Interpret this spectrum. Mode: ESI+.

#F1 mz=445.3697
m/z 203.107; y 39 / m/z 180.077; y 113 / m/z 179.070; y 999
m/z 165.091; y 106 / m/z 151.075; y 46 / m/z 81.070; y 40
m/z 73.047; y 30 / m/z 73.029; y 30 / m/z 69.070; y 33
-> Ion formula C29H49O3+; adduct and structure open. tR 567 s.
Possible structures for C29H48O3 [M+H]+ (probability): 8% Cc1c(C)c2c(c(C=O)c1O)CCC(C)(CCCC(C)CCCC(C)CCCC(C)C)O2; 6% Cc1c(C)c2c(c(C)c1O)C(=O)CC(C)(CCCC(C)CCCC(C)CCCC(C)C)O2; 5% Cc1c(O)c(C=O)c(C)c2c1CCC(C)(CCCC(C)CCCC(C)CCCC(C)C)O2; 4% Cc1c(O)c(C)c2c(c1C=O)OC(C)(CCCC(C)CCCC(C)CCCC(C)C)CC2; 4% CC(=CCC1=C(C)C(=O)C2(C)OC2(C)C1=O)CCCC(C)CCCC(C)CCCC(C)C; 73% other
Annotated peaks: 151.075 = C9H11O2+; 165.091 = C10H13O2+; 179.070 = C10H11O3+

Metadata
Source: Mus musculus
MS platform: Q Exactive
Extract: methanol-water (4:1)
Treatment: control (no sleep deprivation)
Method: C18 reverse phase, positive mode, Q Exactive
Health: healthy
Strain: C57BL/6N
Material: serum
Data set: ONR Primary - plasma
